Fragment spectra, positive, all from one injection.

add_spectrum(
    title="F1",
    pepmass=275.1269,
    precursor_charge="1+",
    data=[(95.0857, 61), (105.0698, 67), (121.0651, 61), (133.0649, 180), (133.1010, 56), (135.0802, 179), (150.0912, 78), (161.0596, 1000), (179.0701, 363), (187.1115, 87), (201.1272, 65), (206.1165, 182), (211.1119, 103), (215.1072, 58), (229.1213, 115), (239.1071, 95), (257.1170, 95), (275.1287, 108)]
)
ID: The ion is C16H19O4+. Observed at 3.7 min.

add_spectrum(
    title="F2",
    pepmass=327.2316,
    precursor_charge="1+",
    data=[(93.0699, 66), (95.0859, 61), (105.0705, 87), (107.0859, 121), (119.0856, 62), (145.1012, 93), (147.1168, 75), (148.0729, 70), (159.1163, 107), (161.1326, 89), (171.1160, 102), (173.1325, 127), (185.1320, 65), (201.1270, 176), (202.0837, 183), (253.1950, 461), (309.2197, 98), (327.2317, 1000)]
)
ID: The ion is C22H31O2+. Observed at 3.8 min.

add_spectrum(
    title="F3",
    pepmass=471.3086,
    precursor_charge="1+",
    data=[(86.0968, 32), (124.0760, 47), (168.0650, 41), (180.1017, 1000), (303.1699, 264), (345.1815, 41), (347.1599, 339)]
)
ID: Unknown. Observed at 3.7 min.

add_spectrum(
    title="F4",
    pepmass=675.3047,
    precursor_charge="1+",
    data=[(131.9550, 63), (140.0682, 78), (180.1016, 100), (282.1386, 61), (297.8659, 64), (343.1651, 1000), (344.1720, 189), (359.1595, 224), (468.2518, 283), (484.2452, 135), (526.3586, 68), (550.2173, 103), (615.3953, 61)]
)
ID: No annotation. Observed at 3.8 min.

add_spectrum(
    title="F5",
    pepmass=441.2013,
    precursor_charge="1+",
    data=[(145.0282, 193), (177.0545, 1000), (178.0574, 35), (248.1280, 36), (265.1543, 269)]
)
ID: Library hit: Diferuloyl putrescine; C24H28N2O6; [M+H]+; COc1cc(C=CC(=O)NCCCCNC(=O)C=Cc2ccc(O)c(OC)c2)ccc1O. Compound class: Benzenoids > Phenols. Observed at 3.8 min.

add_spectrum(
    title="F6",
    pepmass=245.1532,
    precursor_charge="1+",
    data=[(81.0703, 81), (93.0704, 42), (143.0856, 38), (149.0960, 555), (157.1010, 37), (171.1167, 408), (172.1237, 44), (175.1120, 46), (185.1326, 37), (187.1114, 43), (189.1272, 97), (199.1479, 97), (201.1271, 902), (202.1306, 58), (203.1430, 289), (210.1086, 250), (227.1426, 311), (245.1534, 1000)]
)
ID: The ion is C16H21O2+. Observed at 4.0 min.

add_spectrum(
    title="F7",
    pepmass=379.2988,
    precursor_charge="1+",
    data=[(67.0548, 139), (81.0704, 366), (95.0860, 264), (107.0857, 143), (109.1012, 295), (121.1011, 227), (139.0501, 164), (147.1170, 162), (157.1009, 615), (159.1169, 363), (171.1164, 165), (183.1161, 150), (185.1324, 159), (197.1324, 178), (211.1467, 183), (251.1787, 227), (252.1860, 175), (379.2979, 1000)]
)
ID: The ion is C27H39O+. Class: Steroids and steroid derivatives. Observed at 3.9 min.

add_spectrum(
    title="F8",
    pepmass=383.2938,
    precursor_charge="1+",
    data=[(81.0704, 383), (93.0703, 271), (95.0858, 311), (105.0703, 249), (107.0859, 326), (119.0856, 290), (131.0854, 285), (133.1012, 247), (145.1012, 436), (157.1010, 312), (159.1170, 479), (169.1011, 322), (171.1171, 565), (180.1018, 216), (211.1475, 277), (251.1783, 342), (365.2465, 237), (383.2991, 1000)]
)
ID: Unknown. Observed at 3.9 min.

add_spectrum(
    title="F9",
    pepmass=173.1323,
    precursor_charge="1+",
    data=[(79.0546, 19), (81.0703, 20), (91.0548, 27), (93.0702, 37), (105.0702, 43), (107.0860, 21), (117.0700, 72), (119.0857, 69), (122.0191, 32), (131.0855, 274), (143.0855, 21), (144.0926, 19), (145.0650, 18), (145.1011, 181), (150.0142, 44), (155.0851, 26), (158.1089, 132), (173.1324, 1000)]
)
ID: The ion is C13H17+. Observed at 4.0 min.

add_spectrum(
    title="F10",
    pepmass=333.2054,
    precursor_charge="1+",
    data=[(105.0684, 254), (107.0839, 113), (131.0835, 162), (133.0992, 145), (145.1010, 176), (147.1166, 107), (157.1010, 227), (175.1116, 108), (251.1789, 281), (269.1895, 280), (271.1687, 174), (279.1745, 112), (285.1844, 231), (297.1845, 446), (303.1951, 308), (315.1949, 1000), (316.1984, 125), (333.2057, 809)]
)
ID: Likely formula C20H28O4 ([M+H]+, ion C20H29O4+). Observed at 3.9 min.

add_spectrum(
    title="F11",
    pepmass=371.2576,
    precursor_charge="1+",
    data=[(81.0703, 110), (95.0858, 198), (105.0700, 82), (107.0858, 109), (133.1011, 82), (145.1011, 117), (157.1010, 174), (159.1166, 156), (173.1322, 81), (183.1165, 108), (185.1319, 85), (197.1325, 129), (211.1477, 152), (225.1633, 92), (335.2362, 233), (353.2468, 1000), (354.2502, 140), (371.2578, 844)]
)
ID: The ion is C24H35O3+. Class: Steroids and steroid derivatives. Observed at 3.9 min.

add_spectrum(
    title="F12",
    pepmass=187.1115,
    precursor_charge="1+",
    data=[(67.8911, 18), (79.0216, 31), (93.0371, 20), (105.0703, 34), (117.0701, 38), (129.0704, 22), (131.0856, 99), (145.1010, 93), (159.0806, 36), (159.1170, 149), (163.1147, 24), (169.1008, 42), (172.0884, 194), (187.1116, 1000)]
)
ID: The ion is C13H15O+. Observed at 4.0 min.

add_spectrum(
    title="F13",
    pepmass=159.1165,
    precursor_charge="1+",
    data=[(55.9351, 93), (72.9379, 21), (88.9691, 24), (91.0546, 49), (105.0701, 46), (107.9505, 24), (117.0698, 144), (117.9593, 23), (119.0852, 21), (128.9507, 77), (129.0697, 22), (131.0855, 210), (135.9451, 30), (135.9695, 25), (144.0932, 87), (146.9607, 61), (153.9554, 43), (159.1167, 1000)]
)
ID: The ion is C12H15+. Observed at 4.0 min.
Structure candidates for C12H16O [M+H-H2O]+, most likely first: 4,6-dimethyl-1,2,3,4-tetrahydronaphthalen-1-ol, Cc1ccc2c(c1)C(C)CCC2O, p=0.09; 1,6-dimethyl-3,4-dihydro-2H-naphthalen-1-ol, Cc1ccc2c(c1)CCCC2(C)O, p=0.09; 4,5-dimethyl-1,2,3,4-tetrahydronaphthalen-1-ol, Cc1cccc2c1C(C)CCC2O, p=0.05; 2,2,5-trimethyl-1,3-dihydroinden-1-ol, Cc1ccc2c(c1)CC(C)(C)C2O, p=0.03; not listed, p=0.74

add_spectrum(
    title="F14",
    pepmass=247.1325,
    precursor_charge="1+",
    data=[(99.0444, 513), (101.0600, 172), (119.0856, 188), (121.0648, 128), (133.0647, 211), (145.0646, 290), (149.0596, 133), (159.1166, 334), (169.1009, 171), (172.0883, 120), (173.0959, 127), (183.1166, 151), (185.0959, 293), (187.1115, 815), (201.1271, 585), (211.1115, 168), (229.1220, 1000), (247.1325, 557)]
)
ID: The ion is C15H19O3+. Observed at 3.9 min.

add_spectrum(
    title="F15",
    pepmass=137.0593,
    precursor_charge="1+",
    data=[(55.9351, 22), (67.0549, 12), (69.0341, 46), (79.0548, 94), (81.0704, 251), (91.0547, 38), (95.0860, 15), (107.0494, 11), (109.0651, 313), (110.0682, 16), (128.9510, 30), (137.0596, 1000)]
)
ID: The ion is C8H9O2+. Observed at 3.9 min.

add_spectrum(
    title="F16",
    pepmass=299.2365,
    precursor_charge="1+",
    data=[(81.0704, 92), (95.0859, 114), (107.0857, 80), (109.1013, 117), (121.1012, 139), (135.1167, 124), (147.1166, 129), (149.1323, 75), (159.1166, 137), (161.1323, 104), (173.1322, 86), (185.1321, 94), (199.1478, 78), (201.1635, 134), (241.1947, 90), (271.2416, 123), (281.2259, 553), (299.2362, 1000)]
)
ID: The ion is C21H31O+. Class: Steroids and steroid derivatives. Observed at 4.0 min.

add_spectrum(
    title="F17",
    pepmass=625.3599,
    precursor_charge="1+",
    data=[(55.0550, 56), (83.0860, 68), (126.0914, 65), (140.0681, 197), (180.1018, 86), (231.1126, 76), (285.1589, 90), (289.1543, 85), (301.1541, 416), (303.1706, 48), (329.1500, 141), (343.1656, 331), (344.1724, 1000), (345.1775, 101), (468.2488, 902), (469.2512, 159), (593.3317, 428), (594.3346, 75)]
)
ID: Likely formula C34H48N4O7 ([M+H]+, ion C34H49N4O7+). Class: Tetrapyrroles and derivatives. Observed at 3.8 min.

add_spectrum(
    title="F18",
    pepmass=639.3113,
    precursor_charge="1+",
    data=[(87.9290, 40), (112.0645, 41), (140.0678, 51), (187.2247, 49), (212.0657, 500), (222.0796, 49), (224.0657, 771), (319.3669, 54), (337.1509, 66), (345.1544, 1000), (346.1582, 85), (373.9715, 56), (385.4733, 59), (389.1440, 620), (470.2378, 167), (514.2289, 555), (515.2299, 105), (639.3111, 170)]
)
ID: No confident match or formula. Observed at 3.9 min.

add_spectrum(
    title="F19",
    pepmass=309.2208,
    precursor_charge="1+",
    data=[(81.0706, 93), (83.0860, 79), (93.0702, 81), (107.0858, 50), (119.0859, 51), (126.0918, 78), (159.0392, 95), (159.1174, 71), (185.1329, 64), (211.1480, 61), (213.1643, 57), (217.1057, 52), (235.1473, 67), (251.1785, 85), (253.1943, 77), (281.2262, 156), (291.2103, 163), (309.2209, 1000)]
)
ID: The ion is C22H29O+. Observed at 4.0 min.

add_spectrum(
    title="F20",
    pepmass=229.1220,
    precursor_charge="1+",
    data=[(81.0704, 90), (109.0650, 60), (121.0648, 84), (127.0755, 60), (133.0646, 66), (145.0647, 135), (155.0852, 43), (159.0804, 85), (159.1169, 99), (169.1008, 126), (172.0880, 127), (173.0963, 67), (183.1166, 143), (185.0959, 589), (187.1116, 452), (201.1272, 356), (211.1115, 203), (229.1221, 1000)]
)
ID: The ion is C15H17O2+. Observed at 4.0 min.

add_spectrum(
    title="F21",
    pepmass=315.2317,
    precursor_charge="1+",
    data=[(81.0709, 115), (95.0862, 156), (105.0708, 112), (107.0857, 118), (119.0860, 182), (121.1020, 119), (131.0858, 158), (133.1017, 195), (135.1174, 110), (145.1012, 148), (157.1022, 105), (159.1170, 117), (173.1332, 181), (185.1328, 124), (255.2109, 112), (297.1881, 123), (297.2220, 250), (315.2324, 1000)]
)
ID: The ion is C21H31O2+. Observed at 3.7 min.
Structure candidates for C21H30O2 [M+H]+, most likely first: 16-Dehydropregnenolone, CC(=O)C1=CCC2C3CC=C4CC(O)CCC4(C)C3CCC12C, p=0.15; not listed, p=0.85

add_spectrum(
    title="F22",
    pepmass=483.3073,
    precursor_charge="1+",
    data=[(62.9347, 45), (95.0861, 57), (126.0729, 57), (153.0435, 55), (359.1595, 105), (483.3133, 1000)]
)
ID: Unassigned. Observed at 4.0 min.

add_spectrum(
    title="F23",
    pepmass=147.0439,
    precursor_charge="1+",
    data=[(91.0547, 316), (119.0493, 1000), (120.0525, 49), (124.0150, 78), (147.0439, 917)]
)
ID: The ion is C9H7O2+. May be an in-source fragment. Observed at 3.8 min.

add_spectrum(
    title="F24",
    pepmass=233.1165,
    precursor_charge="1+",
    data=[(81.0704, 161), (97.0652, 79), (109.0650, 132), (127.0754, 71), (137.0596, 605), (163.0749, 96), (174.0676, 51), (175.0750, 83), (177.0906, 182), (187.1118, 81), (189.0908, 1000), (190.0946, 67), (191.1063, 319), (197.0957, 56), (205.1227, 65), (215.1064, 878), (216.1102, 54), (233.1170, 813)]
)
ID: The ion is C14H17O3+. Observed at 3.9 min.

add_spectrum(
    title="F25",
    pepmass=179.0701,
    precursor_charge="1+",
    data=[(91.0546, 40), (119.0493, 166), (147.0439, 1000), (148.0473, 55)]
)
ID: The ion is C10H11O3+. Class: Cinnamic acids and derivatives. Observed at 3.8 min.

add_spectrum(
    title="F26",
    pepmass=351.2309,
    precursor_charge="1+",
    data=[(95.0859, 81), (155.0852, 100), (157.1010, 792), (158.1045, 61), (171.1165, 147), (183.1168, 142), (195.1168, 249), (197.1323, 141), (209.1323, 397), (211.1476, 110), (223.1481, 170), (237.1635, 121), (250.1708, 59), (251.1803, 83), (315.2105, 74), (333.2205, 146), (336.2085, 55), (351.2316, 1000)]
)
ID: The ion is C24H31O2+. Observed at 3.9 min.

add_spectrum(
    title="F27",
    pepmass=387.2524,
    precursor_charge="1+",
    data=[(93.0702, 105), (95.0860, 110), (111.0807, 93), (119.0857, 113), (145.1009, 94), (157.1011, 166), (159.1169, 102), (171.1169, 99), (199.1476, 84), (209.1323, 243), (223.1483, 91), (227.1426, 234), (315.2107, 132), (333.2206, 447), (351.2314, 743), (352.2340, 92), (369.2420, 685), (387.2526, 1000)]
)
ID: The ion is C24H35O4+. Class: Steroids and steroid derivatives. Observed at 4.0 min.
Structure candidates, most likely first: 3,12-Dioxo-5beta-chol-14-en-24-oic Acid, CC(CCC(=O)O)C1CC=C2C3CCC4CC(=O)CCC4(C)C3CC(=O)C21C as [M+H]+, p=0.09; 12alpha-hydroxy-3,7-diketocholanic acid, CC(CCC(=O)O)C1CCC2C3C(=O)CC4CC(=O)CCC4(C)C3CC(O)C12C as [M+H-H2O]+, p=0.05; not listed, p=0.86

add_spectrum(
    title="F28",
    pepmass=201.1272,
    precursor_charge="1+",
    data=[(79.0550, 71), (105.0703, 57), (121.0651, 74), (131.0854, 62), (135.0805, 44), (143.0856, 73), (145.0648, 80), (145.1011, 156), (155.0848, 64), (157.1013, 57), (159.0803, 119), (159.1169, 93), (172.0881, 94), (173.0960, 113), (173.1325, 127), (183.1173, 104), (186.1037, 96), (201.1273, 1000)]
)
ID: The ion is C14H17O+. Observed at 4.0 min.

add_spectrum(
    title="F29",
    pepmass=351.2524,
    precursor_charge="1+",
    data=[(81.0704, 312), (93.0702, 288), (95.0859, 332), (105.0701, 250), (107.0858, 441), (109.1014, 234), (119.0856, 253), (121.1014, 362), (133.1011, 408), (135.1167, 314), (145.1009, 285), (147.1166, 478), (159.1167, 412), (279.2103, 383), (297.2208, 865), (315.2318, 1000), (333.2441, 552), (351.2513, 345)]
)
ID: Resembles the [M+H-H2O]+ spectrum of aphidicolin (CC1(CO)C(O)CCC2(C)C1CCC1CC3CC12CCC3(O)CO, m/z 321.2424); the precursor differs by +CH2O. (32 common, 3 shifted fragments) That gives C21H35O4+. The link is tentative. Observed at 4.0 min.

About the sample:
Organism: Rattus norvegicus
Instrument: Q Exactive
Sample metadata: latitude and longitude as deposited: 42.06 N, 87.67 W; treatment: prebiotic diet (GOS and polydextrose); strain: Sprague Dawley; method: C18 reverse phase, positive mode, Q Exactive; material: feces; time: time point 4; sleep: sleep deprivation; extract: methanol-water methanol-water (1:1)
Dataset: ONR Primary - Stool and Plasma
Tags: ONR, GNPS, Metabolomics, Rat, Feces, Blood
